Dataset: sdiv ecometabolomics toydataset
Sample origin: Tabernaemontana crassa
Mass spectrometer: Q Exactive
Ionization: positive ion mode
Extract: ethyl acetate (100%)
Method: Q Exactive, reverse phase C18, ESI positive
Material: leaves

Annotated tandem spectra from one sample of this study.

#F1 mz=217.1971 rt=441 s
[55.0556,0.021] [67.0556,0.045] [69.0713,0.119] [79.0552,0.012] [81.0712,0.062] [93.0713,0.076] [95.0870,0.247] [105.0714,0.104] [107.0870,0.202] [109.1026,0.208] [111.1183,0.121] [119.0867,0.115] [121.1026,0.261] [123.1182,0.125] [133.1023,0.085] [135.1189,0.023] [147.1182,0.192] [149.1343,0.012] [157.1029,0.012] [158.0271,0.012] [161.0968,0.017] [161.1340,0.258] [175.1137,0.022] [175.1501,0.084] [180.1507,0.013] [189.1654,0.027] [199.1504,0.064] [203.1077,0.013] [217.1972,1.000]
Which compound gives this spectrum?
Ion formula C16H25+; adduct and structure open.
Peaks:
  m/z 55.0556 C4H7+
  m/z 67.0556 C5H7+
  m/z 69.0713 C5H9+
  m/z 79.0552 C6H7+
  m/z 81.0712 C6H9+
  m/z 93.0713 C7H9+
  m/z 95.0870 C7H11+
  m/z 105.0714 C8H9+
  m/z 107.0870 C8H11+
  m/z 109.1026 C8H13+
  m/z 111.1183 C8H15+
  m/z 119.0867 C9H11+ (C7H14 lost)
  m/z 123.1182 C9H15+ (C7H10 lost)
  m/z 133.1023 C10H13+ (C6H12 lost)
  m/z 147.1182 C11H15+ (C5H10 lost)
  m/z 149.1343 C11H17+ (C5H8 lost)
  m/z 161.1340 C12H17+ (C4H8 lost)
  m/z 175.1501 C13H19+ (C3H6 lost)
  m/z 189.1654 C14H21+ (C2H4 lost)
  m/z 217.1972 precursor

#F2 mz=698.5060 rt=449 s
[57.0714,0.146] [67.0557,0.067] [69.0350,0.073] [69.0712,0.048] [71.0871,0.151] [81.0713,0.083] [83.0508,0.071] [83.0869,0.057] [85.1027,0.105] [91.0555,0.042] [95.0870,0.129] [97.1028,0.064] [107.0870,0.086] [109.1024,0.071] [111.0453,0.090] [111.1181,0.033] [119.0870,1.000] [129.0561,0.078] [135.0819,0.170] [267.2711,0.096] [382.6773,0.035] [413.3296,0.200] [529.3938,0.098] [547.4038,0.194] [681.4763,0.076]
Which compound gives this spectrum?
Ion C42H68NO7+, likely [M+NH4]+ of C42H64O7; structure open.
Peaks:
  m/z 57.0714 C4H9+
  m/z 67.0557 C5H7+
  m/z 69.0350 C4H5O+
  m/z 69.0712 C5H9+
  m/z 71.0871 C5H11+
  m/z 81.0713 C6H9+
  m/z 83.0508 C5H7O+
  m/z 83.0869 C6H11+
  m/z 85.1027 C6H13+
  m/z 91.0555 C7H7+
  m/z 95.0870 C7H11+
  m/z 97.1028 C7H13+
  m/z 107.0870 C8H11+
  m/z 109.1024 C8H13+
  m/z 111.0453 C6H7O2+
  m/z 119.0870 C9H11+
  m/z 129.0561 C6H9O3+
  m/z 135.0819 C9H11O+
  m/z 267.2711 C18H35O+
  m/z 413.3296 C24H45O5+
  m/z 529.3938 C33H53O5+
  m/z 547.4038 C33H55O6+
  m/z 681.4763 C42H65O7+ (NH3 lost)
Chance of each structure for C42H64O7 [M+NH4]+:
  CCCCCCCCCCCCCCCCCC(=O)OCC(O)C1OC(c2ccc(C)c(C)c2)OC2COC(c3ccc(C)c(C)c3)OC21 0.47
  other 0.53

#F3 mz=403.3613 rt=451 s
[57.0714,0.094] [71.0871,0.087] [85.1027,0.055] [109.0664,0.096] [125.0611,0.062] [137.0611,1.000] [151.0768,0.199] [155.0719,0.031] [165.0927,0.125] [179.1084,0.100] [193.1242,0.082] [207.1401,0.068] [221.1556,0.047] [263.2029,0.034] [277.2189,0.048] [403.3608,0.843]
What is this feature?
Ion formula C27H47O2+; adduct and structure open.
Peaks:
  m/z 57.0714 C4H9+
  m/z 71.0871 C5H11+
  m/z 85.1027 C6H13+
  m/z 109.0664 C7H9O+
  m/z 125.0611 C7H9O2+
  m/z 137.0611 C8H9O2+
  m/z 151.0768 C9H11O2+
  m/z 165.0927 C10H13O2+
  m/z 179.1084 C11H15O2+
  m/z 193.1242 C12H17O2+
  m/z 207.1401 C13H19O2+
  m/z 221.1556 C14H21O2+
  m/z 277.2189 C18H29O2+
  m/z 403.3608 precursor
Chance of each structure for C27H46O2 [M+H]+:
  delta-Tocopherol, Cc1cc(O)cc2c1OC(C)(CCCC(C)CCCC(C)CCCC(C)C)CC2 0.36
  Cc1cc(O)cc2c1OC(C)C(CCCC(C)CCCC(C)CCCC(C)C)C2 0.05
  2-methyl-6-phytylhydroquinone, CC(=CCc1cc(O)cc(C)c1O)CCCC(C)CCCC(C)CCCC(C)C 0.03
  CC(=CCc1cc(O)c(C)cc1O)CCCC(C)CCCC(C)CCCC(C)C 0.03
  other 0.53

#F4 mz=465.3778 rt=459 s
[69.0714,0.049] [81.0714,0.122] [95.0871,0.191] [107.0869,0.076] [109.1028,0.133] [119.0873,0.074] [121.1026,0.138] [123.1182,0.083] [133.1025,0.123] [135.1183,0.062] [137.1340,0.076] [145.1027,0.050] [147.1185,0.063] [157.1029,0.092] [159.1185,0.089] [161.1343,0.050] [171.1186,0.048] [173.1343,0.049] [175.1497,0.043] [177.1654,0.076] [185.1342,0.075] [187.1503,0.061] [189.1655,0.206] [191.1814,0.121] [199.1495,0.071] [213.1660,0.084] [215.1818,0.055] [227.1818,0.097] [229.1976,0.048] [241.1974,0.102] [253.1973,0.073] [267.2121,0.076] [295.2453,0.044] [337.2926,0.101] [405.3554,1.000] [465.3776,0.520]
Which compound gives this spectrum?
Ion formula C32H49O2+; adduct and structure open.
Peaks:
  m/z 69.0714 C5H9+
  m/z 81.0714 C6H9+
  m/z 95.0871 C7H11+
  m/z 107.0869 C8H11+
  m/z 109.1028 C8H13+
  m/z 119.0873 C9H11+
  m/z 123.1182 C9H15+
  m/z 133.1025 C10H13+
  m/z 135.1183 C10H15+
  m/z 137.1340 C10H17+
  m/z 145.1027 C11H13+
  m/z 147.1185 C11H15+
  m/z 157.1029 C12H13+
  m/z 159.1185 C12H15+
  m/z 161.1343 C12H17+
  m/z 171.1186 C13H15+
  m/z 173.1343 C13H17+
  m/z 175.1497 C13H19+
  m/z 177.1654 C13H21+
  m/z 185.1342 C14H17+
  m/z 187.1503 C14H19+
  m/z 189.1655 C14H21+
  m/z 191.1814 C14H23+
  m/z 199.1495 C15H19+
  m/z 213.1660 C16H21+
  m/z 215.1818 C16H23+
  m/z 227.1818 C17H23+
  m/z 229.1976 C17H25+
  m/z 241.1974 C18H25+
  m/z 253.1973 C19H25+
  m/z 267.2121 C20H27+
  m/z 295.2453 C22H31+
  m/z 337.2926 C25H37+
  m/z 405.3554 C30H45+ (C2H4O2 lost)
  m/z 465.3776 precursor

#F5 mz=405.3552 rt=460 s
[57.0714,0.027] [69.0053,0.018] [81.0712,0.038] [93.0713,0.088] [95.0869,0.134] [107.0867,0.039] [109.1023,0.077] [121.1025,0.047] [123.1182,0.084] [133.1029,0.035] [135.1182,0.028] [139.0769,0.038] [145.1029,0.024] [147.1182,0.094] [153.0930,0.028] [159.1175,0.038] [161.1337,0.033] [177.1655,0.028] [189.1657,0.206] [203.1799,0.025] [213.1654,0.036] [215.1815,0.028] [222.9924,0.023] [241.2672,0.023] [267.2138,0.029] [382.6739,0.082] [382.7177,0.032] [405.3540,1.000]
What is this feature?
Ion formula C30H45+; adduct and structure open. Possibly formed in the source.
Peaks:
  m/z 57.0714 C4H9+
  m/z 81.0712 C6H9+
  m/z 93.0713 C7H9+
  m/z 95.0869 C7H11+
  m/z 107.0867 C8H11+
  m/z 109.1023 C8H13+
  m/z 123.1182 C9H15+
  m/z 133.1029 C10H13+
  m/z 135.1182 C10H15+
  m/z 145.1029 C11H13+
  m/z 147.1182 C11H15+
  m/z 159.1175 C12H15+
  m/z 161.1337 C12H17+
  m/z 177.1655 C13H21+
  m/z 189.1657 C14H21+
  m/z 203.1799 C15H23+
  m/z 213.1654 C16H21+
  m/z 215.1815 C16H23+
  m/z 267.2138 C20H27+
  m/z 405.3540 precursor

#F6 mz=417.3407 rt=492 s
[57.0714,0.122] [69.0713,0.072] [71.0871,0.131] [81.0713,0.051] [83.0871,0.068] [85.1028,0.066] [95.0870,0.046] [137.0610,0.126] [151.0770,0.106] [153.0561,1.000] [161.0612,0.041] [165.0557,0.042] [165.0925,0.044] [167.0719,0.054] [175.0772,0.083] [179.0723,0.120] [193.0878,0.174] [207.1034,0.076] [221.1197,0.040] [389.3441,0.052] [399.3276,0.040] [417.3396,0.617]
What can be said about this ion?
Ion formula C27H45O3+; adduct and structure open.
Peaks:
  m/z 57.0714 C4H9+
  m/z 69.0713 C5H9+
  m/z 71.0871 C5H11+
  m/z 81.0713 C6H9+
  m/z 83.0871 C6H11+
  m/z 85.1028 C6H13+
  m/z 95.0870 C7H11+
  m/z 137.0610 C8H9O2+
  m/z 151.0770 C9H11O2+
  m/z 153.0561 C8H9O3+
  m/z 161.0612 C10H9O2+
  m/z 165.0557 C9H9O3+
  m/z 165.0925 C10H13O2+
  m/z 167.0719 C9H11O3+
  m/z 175.0772 C11H11O2+
  m/z 179.0723 C10H11O3+
  m/z 193.0878 C11H13O3+
  m/z 207.1034 C12H15O3+
  m/z 221.1197 C13H17O3+
  m/z 389.3441 C26H45O2+ (CO lost)
  m/z 417.3396 precursor

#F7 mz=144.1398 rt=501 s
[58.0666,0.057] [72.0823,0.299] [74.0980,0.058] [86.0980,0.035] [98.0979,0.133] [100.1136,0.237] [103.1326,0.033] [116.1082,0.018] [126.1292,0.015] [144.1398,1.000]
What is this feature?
Ion C8H18NO+, likely [M+H]+ of C8H17NO; structure open.
Peaks:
  m/z 58.0666 C3H8N+ (C5H10O lost)
  m/z 72.0823 C4H10N+ (C4H8O lost)
  m/z 74.0980 C4H12N+ (C4H6O lost)
  m/z 86.0980 C5H12N+ (C3H6O lost)
  m/z 98.0979 C6H12N+ (C2H6O lost)
  m/z 100.1136 C6H14N+ (C2H4O lost)
  m/z 116.1082 C6H14NO+ (C2H4 lost)
  m/z 126.1292 C8H16N+ (H2O lost)
  m/z 144.1398 precursor
Chance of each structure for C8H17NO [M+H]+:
  3-(diethylamino)butan-2-one, CCN(CC)C(C)C(C)=O 0.26
  other 0.74
